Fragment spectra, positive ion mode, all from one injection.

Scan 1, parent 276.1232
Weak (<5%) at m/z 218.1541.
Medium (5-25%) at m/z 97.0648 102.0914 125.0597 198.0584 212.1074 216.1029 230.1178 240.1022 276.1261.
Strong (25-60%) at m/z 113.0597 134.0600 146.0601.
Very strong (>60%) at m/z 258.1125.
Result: Likely formula C15H17NO4 ([M+H]+, ion C15H18NO4+). Confidence 0.84. Retention 5.5 min.
Fragment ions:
m/z 97.0648 C6H9O+
m/z 102.0914 C5H12NO+
m/z 113.0597 C6H9O2+
m/z 125.0597 C7H9O2+
m/z 134.0600 C8H8NO+
m/z 146.0601 C9H8NO+
m/z 212.1074 C14H14NO+
m/z 216.1029 C13H14NO2+
m/z 230.1178 C14H16NO2+
m/z 240.1022 C15H14NO2+
m/z 258.1125 C15H16NO3+
m/z 276.1261 C15H18NO4+ precursor

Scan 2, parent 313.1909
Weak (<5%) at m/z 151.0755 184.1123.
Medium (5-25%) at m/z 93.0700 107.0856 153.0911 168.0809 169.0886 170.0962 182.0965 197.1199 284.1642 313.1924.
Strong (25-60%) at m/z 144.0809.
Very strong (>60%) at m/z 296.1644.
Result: Ion formula C19H25N2O2+; adduct and structure open. Confidence 1.00. Retention 5.9 min.
Fragment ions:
m/z 93.0700 C7H9+
m/z 107.0856 C8H11+
m/z 144.0809 C10H10N+
m/z 151.0755 C9H11O2+
m/z 153.0911 C9H13O2+
m/z 168.0809 C12H10N+
m/z 170.0962 C12H12N+
m/z 182.0965 C13H12N+
m/z 184.1123 C13H14N+
m/z 197.1199 C14H15N+•
m/z 284.1642 C18H22NO2+
m/z 296.1644 C19H22NO2+
m/z 313.1924 C19H25N2O2+ precursor

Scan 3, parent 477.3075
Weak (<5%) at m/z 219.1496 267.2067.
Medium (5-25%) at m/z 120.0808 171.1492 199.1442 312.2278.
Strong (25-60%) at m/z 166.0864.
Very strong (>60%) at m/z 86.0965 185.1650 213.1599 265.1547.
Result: Likely formula C25H40N4O5 ([M+H]+, ion C25H41N4O5+). Class: Polypeptides. Confidence 1.00. Retention 5.4 min.
Possible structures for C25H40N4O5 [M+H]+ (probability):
CC(C)CC(N)C(=O)NC(C(=O)NC(C(=O)NC(Cc1ccccc1)C(=O)O)C(C)C)C(C)C (in silico) 11%
CCC(C)C(N)C(=O)NC(C(=O)NC(C(=O)NC(Cc1ccccc1)C(=O)O)C(C)C)C(C)C (in silico) 7%
something else 82%
Fragment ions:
m/z 86.0965 C5H12N+
m/z 120.0808 C8H10N+
m/z 166.0864 C9H12NO2+
m/z 171.1492 C9H19N2O+
m/z 185.1650 C10H21N2O+
m/z 199.1442 C10H19N2O2+
m/z 213.1599 C11H21N2O2+
m/z 265.1547 C14H21N2O3+
m/z 267.2067 C15H27N2O2+
m/z 312.2278 C16H30N3O3+

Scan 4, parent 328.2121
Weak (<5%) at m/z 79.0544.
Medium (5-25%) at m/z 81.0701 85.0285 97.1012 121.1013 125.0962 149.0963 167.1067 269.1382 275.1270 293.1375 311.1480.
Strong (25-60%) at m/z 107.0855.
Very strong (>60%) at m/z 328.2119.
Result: Lipid: CAR 10:2;O (C17H29NO5, [M+H]+). Retention 5.2 min.
Fragment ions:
m/z 79.0544 C6H7+
m/z 81.0701 C6H9+
m/z 85.0285 C4H5O2+
m/z 97.1012 C7H13+
m/z 107.0855 C8H11+
m/z 121.1013 C9H13+
m/z 125.0962 C8H13O+
m/z 149.0963 C10H13O+
m/z 167.1067 C10H15O2+
m/z 269.1382 C14H21O5+
m/z 328.2119 C17H30NO5+ precursor

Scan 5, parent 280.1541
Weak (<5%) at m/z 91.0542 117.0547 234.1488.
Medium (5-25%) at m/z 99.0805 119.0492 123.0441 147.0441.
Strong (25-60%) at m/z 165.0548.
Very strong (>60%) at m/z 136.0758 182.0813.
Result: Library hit: CCCCCC(=O)NC(Cc1ccc(O)cc1)C(=O)O; C15H21NO4; [M+H]+. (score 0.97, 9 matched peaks). Retention 6.0 min.
Fragment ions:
m/z 91.0542 C7H7+ benzyl/tropylium
m/z 99.0805 C6H11O+
m/z 119.0492 C8H7O+
m/z 123.0441 C7H7O2+
m/z 136.0758 C8H10NO+ tyrosine immonium
m/z 147.0441 C9H7O2+
m/z 165.0548 C9H9O3+ (*C(Cc1ccc(O)cc1)C(=O)O)
m/z 182.0813 C9H12NO3+
m/z 234.1488 C14H20NO2+

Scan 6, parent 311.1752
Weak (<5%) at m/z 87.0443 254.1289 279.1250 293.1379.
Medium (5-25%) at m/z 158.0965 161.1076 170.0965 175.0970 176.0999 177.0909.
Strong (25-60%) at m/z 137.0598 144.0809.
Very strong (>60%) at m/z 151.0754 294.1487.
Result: Ion formula C19H23N2O2+; adduct and structure open. Confidence 0.98. Retention 5.3 min.
Fragment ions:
m/z 137.0598 C8H9O2+
m/z 144.0809 C10H10N+
m/z 151.0754 C9H11O2+
m/z 158.0965 C11H12N+
m/z 161.1076 C10H13N2+
m/z 170.0965 C12H12N+
m/z 177.0909 C11H13O2+
m/z 294.1487 C19H20NO2+

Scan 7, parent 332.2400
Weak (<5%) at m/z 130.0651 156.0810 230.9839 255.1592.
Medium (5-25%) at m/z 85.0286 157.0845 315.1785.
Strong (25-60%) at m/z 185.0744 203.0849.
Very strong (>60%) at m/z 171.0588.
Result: Unknown. Retention 5.2 min.

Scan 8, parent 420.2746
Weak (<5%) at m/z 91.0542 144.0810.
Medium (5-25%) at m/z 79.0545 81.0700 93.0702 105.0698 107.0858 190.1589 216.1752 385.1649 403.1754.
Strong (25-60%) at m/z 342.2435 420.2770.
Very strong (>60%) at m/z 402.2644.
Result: Likely formula C24H37NO5 ([M+H]+, ion C24H38NO5+). Confidence 0.96. Retention 6.3 min.
Fragment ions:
m/z 79.0545 C6H7+
m/z 81.0700 C6H9+
m/z 91.0542 C7H7+
m/z 93.0702 C7H9+
m/z 105.0698 C8H9+
m/z 107.0858 C8H11+
m/z 144.0810 C10H10N+
m/z 190.1589 C13H20N+
m/z 216.1752 C15H22N+
m/z 342.2435 C22H32NO2+
m/z 402.2644 C24H36NO4+
m/z 420.2770 C24H38NO5+ precursor

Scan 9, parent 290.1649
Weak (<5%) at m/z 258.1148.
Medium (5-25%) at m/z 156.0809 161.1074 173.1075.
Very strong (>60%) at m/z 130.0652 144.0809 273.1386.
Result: Likely formula C19H19N3 ([M+H]+, ion C19H20N3+). Class: Indoles and derivatives. Confidence 0.98. Retention 6.2 min.
Fragment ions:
m/z 130.0652 C9H8N+
m/z 144.0809 C10H10N+
m/z 156.0809 C11H10N+
m/z 161.1074 C10H13N2+
m/z 173.1075 C11H13N2+
m/z 273.1386 C19H17N2+

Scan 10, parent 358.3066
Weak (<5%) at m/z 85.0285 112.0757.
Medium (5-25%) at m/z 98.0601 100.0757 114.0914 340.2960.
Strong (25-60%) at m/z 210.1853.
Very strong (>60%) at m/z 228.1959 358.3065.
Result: Ion formula probably C19H40N3O3+. Confidence 0.52. Retention 5.9 min.
Fragment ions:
m/z 85.0285 C4H5O2+
m/z 98.0601 C5H8NO+
m/z 100.0757 C5H10NO+
m/z 114.0914 C6H12NO+
m/z 210.1853 C13H24NO+
m/z 228.1959 C13H26NO2+
m/z 340.2960 C19H38N3O2+
m/z 358.3065 C19H40N3O3+ precursor

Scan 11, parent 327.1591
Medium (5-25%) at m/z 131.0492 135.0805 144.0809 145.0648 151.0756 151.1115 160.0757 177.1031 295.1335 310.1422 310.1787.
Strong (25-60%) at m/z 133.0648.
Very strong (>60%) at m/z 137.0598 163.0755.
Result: Ion formula C20H23O4+; adduct and structure open. Confidence 1.00. Retention 5.6 min.
Fragment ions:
m/z 131.0492 C9H7O+
m/z 133.0648 C9H9O+
m/z 135.0805 C9H11O+
m/z 137.0598 C8H9O2+
m/z 145.0648 C10H9O+
m/z 151.0756 C9H11O2+
m/z 151.1115 C10H15O+
m/z 163.0755 C10H11O2+
m/z 295.1335 C19H19O3+

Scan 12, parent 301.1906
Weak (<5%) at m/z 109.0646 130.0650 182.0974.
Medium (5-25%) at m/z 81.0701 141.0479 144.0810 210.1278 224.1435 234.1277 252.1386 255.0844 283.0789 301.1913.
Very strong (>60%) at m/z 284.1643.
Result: Ion formula probably C18H25N2O2+. Confidence 0.60. Retention 5.9 min.
Fragment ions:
m/z 81.0701 C6H9+
m/z 109.0646 C7H9O+
m/z 130.0650 C9H8N+
m/z 144.0810 C10H10N+
m/z 182.0974 C13H12N+
m/z 210.1278 C15H16N+
m/z 224.1435 C16H18N+
m/z 234.1277 C17H16N+
m/z 252.1386 C17H18NO+
m/z 284.1643 C18H22NO2+
m/z 301.1913 C18H25N2O2+ precursor

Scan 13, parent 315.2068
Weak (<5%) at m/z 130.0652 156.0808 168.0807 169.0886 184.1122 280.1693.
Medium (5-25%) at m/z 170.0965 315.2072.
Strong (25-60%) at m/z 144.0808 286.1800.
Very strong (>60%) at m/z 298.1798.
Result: Likely formula C19H26N2O2 ([M+H]+, ion C19H27N2O2+). Confidence 0.82. Retention 6.1 min.
Possible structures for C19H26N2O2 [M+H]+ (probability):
O=C(O)CCCCCCCC1NCCc2c1[nH]c1ccccc21 (in silico) 17%
something else 83%
Fragment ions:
m/z 144.0808 C10H10N+
m/z 170.0965 C12H12N+
m/z 280.1693 C19H22NO+
m/z 286.1800 C18H24NO2+
m/z 298.1798 C19H24NO2+
m/z 315.2072 C19H27N2O2+ precursor

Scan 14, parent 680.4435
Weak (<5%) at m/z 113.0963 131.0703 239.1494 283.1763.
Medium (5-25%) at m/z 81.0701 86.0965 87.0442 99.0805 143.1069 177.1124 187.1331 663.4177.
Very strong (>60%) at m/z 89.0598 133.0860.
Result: Likely formula C30H62O15 ([M+NH4]+, ion C30H66NO15+). Class: Organooxygen compounds. Confidence 0.98. Retention 5.6 min.
Possible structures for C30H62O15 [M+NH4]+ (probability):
CCC(COCCOCCOCCOCCO)(COCCOCCOCCOCCO)COCCOCCOCCOCCO (in silico) 10%
OCCOCCOCCOCCOCCOCCOCCCCOCCOCCOCCOCCOCCOCCOCCO 4%
something else 86%
Fragment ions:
m/z 81.0701 C6H9+
m/z 87.0442 C4H7O2+
m/z 89.0598 C4H9O2+
m/z 99.0805 C6H11O+
m/z 131.0703 C6H11O3+
m/z 133.0860 C6H13O3+
m/z 143.1069 C8H15O2+
m/z 177.1124 C8H17O4+
m/z 187.1331 C10H19O3+
m/z 239.1494 C10H23O6+
m/z 283.1763 C12H27O7+
m/z 663.4177 C30H63O15+

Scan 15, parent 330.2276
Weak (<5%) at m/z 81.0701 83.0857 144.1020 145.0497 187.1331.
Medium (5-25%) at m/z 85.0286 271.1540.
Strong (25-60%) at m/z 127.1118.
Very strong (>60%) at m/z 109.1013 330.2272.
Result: Ion formula C17H32NO5+; adduct and structure open. Confidence 1.00. Retention 5.7 min.
Fragment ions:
m/z 85.0286 C4H5O2+
m/z 109.1013 C8H13+
m/z 127.1118 C8H15O+
m/z 271.1540 C14H23O5+
m/z 330.2272 C17H32NO5+ precursor

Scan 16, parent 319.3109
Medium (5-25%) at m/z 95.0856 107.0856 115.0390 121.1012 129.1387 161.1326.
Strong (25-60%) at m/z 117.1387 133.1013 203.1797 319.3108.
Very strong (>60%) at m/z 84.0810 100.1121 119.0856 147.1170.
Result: Likely formula C21H38N2 ([M+H]+, ion C21H39N2+). Confidence 0.94. Retention 5.8 min.
Fragment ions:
m/z 84.0810 C5H10N+
m/z 95.0856 C7H11+
m/z 100.1121 C6H14N+
m/z 107.0856 C8H11+
m/z 117.1387 C6H17N2+
m/z 119.0856 C9H11+
m/z 121.1012 C9H13+
m/z 129.1387 C7H17N2+
m/z 133.1013 C10H13+
m/z 147.1170 C11H15+
m/z 161.1326 C12H17+
m/z 203.1797 C15H23+
m/z 319.3108 C21H39N2+ precursor

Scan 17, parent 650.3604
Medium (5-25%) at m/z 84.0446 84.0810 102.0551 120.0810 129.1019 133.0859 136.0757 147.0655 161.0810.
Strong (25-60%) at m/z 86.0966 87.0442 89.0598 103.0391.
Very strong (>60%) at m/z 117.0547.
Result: Ion formula C27H56NO16+; adduct and structure open. Class: Carboxylic acids and derivatives. Confidence 1.00. Retention 5.4 min.
Fragment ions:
m/z 87.0442 C4H7O2+
m/z 89.0598 C4H9O2+
m/z 103.0391 C4H7O3+
m/z 117.0547 C5H9O3+
m/z 133.0859 C6H13O3+
m/z 147.0655 C6H11O4+
m/z 161.0810 C7H13O4+

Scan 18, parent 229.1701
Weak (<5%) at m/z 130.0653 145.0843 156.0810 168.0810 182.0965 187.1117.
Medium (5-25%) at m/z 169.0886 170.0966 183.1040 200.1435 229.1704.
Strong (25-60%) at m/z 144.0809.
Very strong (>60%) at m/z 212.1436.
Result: Likely formula C15H20N2 ([M+H]+, ion C15H21N2+). Confidence 0.97. Retention 5.8 min.
Fragment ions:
m/z 144.0809 C10H10N+
m/z 170.0966 C12H12N+
m/z 200.1435 C14H18N+
m/z 212.1436 C15H18N+
m/z 229.1704 C15H21N2+ precursor

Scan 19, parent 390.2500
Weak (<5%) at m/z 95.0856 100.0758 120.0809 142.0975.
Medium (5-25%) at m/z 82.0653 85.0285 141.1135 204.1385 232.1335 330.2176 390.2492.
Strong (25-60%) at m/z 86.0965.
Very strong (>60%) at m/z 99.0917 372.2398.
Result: Likely formula C20H31N5O3 ([M+H]+, ion C20H32N5O3+). Class: Carboxylic acids and derivatives. Confidence 0.96. Retention 5.6 min.
Possible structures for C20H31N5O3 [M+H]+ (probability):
Bacithrocin A 1, CC(C)CC(=O)NC(Cc1ccccc1)C(=O)NC(C=O)CCCNC(=N)N 20%
CC(C)CC(NC(=O)Cc1ccccc1)C(=O)NC(C=O)CCCN=C(N)N 13%
something else 67%
Fragment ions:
m/z 82.0653 C5H8N+
m/z 85.0285 C4H5O2+
m/z 86.0965 C5H12N+
m/z 99.0917 C5H11N2+
m/z 100.0758 C5H10NO+
m/z 120.0809 C8H10N+
m/z 141.1135 C6H13N4+
m/z 204.1385 C13H18NO+
m/z 232.1335 C14H18NO2+
m/z 330.2176 C19H28N3O2+
m/z 372.2398 C20H30N5O2+
m/z 390.2492 C20H32N5O3+ precursor

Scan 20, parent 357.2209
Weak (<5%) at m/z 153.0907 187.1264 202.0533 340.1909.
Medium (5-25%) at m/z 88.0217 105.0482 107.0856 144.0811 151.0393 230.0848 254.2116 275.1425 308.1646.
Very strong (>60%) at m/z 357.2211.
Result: Likely formula C18H32N2O3S ([M+H]+, ion C18H33N2O3S+). Confidence 0.74. Retention 6.1 min.
Fragment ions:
m/z 88.0217 C3H6NS+
m/z 105.0482 C3H9N2S+
m/z 107.0856 C8H11+
m/z 144.0811 C10H10N+
m/z 151.0393 C8H7O3+
m/z 153.0907 C9H13O2+
m/z 187.1264 C9H19N2S+
m/z 202.0533 C8H12NO3S+
m/z 230.0848 C10H16NO3S+
m/z 254.2116 C15H28NO2+
m/z 275.1425 C12H23N2O3S+
m/z 357.2211 C18H33N2O3S+ precursor

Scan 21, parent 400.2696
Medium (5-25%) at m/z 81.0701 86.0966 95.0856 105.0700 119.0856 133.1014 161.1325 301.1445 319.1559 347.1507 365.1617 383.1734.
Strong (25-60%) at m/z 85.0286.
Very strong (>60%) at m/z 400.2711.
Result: acylcarnitine; CAR 14:2;O2; C21H37NO6; [M+H]+. Only the carbons, unsaturation and extra oxygens of the chain are known. Retention 5.4 min.
Fragment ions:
m/z 81.0701 C6H9+
m/z 85.0286 C4H5O2+
m/z 86.0966 C5H12N+
m/z 95.0856 C7H11+
m/z 105.0700 C8H9+
m/z 119.0856 C9H11+
m/z 133.1014 C10H13+
m/z 161.1325 C12H17+
m/z 400.2711 C21H38NO6+ precursor

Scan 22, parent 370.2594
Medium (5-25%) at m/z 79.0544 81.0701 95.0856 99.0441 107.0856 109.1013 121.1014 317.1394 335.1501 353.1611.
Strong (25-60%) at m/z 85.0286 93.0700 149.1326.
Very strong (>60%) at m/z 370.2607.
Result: Lipid: CAR 13:2;O (C20H35NO5, [M+H]+). Retention 6.1 min.
Fragment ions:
m/z 79.0544 C6H7+
m/z 81.0701 C6H9+
m/z 85.0286 C4H5O2+
m/z 93.0700 C7H9+
m/z 95.0856 C7H11+
m/z 99.0441 C5H7O2+
m/z 107.0856 C8H11+
m/z 109.1013 C8H13+
m/z 121.1014 C9H13+
m/z 149.1326 C11H17+
m/z 370.2607 C20H36NO5+ precursor

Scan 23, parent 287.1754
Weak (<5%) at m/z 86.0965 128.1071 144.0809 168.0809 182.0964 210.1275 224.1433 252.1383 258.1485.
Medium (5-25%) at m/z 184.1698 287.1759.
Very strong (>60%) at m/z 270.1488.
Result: Likely formula C17H22N2O2 ([M+H]+, ion C17H23N2O2+). Confidence 0.79. Retention 5.5 min.
Fragment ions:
m/z 144.0809 C10H10N+
m/z 270.1488 C17H20NO2+
m/z 287.1759 C17H23N2O2+ precursor

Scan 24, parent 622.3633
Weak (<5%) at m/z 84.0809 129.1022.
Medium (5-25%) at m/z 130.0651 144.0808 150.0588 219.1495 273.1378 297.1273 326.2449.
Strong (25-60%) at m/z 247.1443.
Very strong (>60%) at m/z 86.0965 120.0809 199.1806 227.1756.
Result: Likely formula C31H51N5O6S ([M+H]+, ion C31H52N5O6S+). Class: Polypeptides. Confidence 1.00. Retention 6.2 min.
Fragment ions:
m/z 84.0809 C5H10N+
m/z 86.0965 C5H12N+
m/z 120.0809 C8H10N+
m/z 129.1022 C6H13N2O+
m/z 130.0651 C9H8N+
m/z 144.0808 C10H10N+
m/z 150.0588 C5H12NO2S+
m/z 199.1806 C11H23N2O+
m/z 219.1495 C13H19N2O+
m/z 227.1756 C12H23N2O2+
m/z 247.1443 C14H19N2O2+
m/z 326.2449 C17H32N3O3+

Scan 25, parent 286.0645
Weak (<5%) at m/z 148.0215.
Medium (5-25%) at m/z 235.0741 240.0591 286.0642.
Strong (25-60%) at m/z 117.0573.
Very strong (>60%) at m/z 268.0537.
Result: Likely formula C14H11N3O2S ([M+H]+, ion C14H12N3O2S+). Confidence 0.92. Retention 5.7 min.
Fragment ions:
m/z 117.0573 C8H7N+•
m/z 235.0741 C14H9N3O+•
m/z 240.0591 C13H10N3S+
m/z 268.0537 C14H10N3OS+
m/z 286.0642 C14H12N3O2S+ precursor

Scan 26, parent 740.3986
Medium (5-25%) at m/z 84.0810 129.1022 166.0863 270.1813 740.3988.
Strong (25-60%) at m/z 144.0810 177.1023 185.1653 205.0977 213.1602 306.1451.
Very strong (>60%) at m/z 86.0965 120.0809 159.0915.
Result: Likely formula C37H53N7O9 ([M+H]+, ion C37H54N7O9+). Class: Polypeptides. Confidence 0.97. Retention 6.0 min.
Fragment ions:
m/z 84.0810 C5H10N+
m/z 86.0965 C5H12N+
m/z 120.0809 C8H10N+
m/z 129.1022 C6H13N2O+
m/z 144.0810 C10H10N+
m/z 159.0915 C10H11N2+
m/z 166.0863 C9H12NO2+
m/z 177.1023 C10H13N2O+
m/z 185.1653 C10H21N2O+
m/z 205.0977 C11H13N2O2+
m/z 213.1602 C11H21N2O2+
m/z 270.1813 C13H24N3O3+
m/z 740.3988 C37H54N7O9+ precursor

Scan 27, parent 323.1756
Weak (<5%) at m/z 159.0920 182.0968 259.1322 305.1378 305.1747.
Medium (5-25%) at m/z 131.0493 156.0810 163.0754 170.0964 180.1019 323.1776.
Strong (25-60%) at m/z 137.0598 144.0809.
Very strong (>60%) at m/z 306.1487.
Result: Ion formula C20H23N2O2+; adduct and structure open. Confidence 0.98. Retention 5.9 min.
Fragment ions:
m/z 131.0493 C9H7O+
m/z 137.0598 C8H9O2+
m/z 144.0809 C10H10N+
m/z 156.0810 C11H10N+
m/z 163.0754 C10H11O2+
m/z 170.0964 C12H12N+
m/z 180.1019 C10H14NO2+
m/z 182.0968 C13H12N+
m/z 306.1487 C20H20NO2+
m/z 323.1776 C20H23N2O2+ precursor

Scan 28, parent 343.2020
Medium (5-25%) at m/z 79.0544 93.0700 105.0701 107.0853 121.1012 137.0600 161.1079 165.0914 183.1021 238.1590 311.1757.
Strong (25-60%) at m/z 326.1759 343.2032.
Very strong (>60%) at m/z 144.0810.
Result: Likely formula C20H26N2O3 ([M+H]+, ion C20H27N2O3+). Class: Indoles and derivatives. Confidence 0.89. Retention 6.0 min.
Fragment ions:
m/z 79.0544 C6H7+
m/z 93.0700 C7H9+
m/z 105.0701 C8H9+
m/z 107.0853 C8H11+
m/z 121.1012 C9H13+
m/z 137.0600 C8H9O2+
m/z 144.0810 C10H10N+
m/z 161.1079 C10H13N2+
m/z 165.0914 C10H13O2+
m/z 183.1021 C10H15O3+
m/z 238.1590 C17H20N+
m/z 311.1757 C19H23N2O2+
m/z 326.1759 C20H24NO3+
m/z 343.2032 C20H27N2O3+ precursor

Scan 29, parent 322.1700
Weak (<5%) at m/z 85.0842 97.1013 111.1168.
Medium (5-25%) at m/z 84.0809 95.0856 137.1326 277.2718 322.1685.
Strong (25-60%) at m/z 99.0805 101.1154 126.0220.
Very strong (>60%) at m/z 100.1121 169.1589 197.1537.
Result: Likely formula C14H27NO5S ([M+H]+, ion C14H28NO5S+). Class: Fatty Acyls. Confidence 0.95. Retention 6.1 min.
Possible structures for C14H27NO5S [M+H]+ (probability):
CCCCCC(=O)CCCCCC(=O)NCCS(=O)(=O)O (in silico) 6%
CCCCCCCC(=O)CCCC(=O)NCCS(=O)(=O)O (in silico) 6%
CCCCCCCCC(=O)CCC(=O)NCCS(=O)(=O)O (in silico) 4%
something else 84%
Fragment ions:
m/z 84.0809 C5H10N+
m/z 95.0856 C7H11+
m/z 99.0805 C6H11O+
m/z 100.1121 C6H14N+
m/z 126.0220 C2H8NO3S+
m/z 137.1326 C10H17+
m/z 169.1589 C11H21O+
m/z 197.1537 C12H21O2+
m/z 322.1685 C14H28NO5S+ precursor

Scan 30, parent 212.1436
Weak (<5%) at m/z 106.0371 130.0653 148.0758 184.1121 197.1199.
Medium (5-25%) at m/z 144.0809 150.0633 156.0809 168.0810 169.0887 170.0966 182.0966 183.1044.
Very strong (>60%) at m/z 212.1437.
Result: Ion formula C15H18N+; adduct and structure open. Confidence 1.00. Retention 5.7 min.
Fragment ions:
m/z 130.0653 C9H8N+
m/z 144.0809 C10H10N+
m/z 156.0809 C11H10N+
m/z 168.0810 C12H10N+
m/z 169.0887 C12H11N+•
m/z 170.0966 C12H12N+
m/z 182.0966 C13H12N+
m/z 183.1044 C13H13N+•
m/z 184.1121 C13H14N+
m/z 197.1199 C14H15N+•
m/z 212.1437 C15H18N+ precursor

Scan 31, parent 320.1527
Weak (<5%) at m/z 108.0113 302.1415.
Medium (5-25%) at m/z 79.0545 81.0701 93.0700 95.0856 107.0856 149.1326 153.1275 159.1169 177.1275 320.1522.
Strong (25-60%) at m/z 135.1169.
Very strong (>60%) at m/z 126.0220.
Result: Ion formula C14H26NO5S+; adduct and structure open. Confidence 0.98. Retention 6.3 min.
Fragment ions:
m/z 79.0545 C6H7+
m/z 81.0701 C6H9+
m/z 93.0700 C7H9+
m/z 95.0856 C7H11+
m/z 107.0856 C8H11+
m/z 108.0113 C2H6NO2S+
m/z 126.0220 C2H8NO3S+
m/z 135.1169 C10H15+
m/z 149.1326 C11H17+
m/z 153.1275 C10H17O+
m/z 159.1169 C12H15+
m/z 177.1275 C12H17O+
m/z 302.1415 C14H24NO4S+
m/z 320.1522 C14H26NO5S+ precursor

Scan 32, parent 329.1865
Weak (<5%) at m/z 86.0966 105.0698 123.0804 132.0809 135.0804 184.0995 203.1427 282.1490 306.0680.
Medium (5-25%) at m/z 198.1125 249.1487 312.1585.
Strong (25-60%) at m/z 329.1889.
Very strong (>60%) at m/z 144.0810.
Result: Likely formula C19H24N2O3 ([M+H]+, ion C19H25N2O3+). Confidence 0.92. Retention 5.4 min.
Fragment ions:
m/z 132.0809 C9H10N+
m/z 144.0810 C10H10N+
m/z 198.1125 C10H16NO3+
m/z 249.1487 C15H21O3+
m/z 312.1585 C19H22NO3+
m/z 329.1889 C19H25N2O3+ precursor

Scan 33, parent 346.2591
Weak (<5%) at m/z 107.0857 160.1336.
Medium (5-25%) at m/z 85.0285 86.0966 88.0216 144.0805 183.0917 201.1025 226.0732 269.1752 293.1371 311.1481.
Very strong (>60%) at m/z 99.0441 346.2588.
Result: Ion formula C18H36NO5+; adduct and structure open. Confidence 0.98. Retention 5.3 min.
Fragment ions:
m/z 85.0285 C4H5O2+
m/z 86.0966 C5H12N+
m/z 99.0441 C5H7O2+
m/z 107.0857 C8H11+
m/z 144.0805 C10H10N+
m/z 160.1336 C8H18NO2+
m/z 269.1752 C15H25O4+
m/z 346.2588 C18H36NO5+ precursor

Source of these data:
Source given for the study: environmental samples
Mass spectrometer: Q Exactive
Sample: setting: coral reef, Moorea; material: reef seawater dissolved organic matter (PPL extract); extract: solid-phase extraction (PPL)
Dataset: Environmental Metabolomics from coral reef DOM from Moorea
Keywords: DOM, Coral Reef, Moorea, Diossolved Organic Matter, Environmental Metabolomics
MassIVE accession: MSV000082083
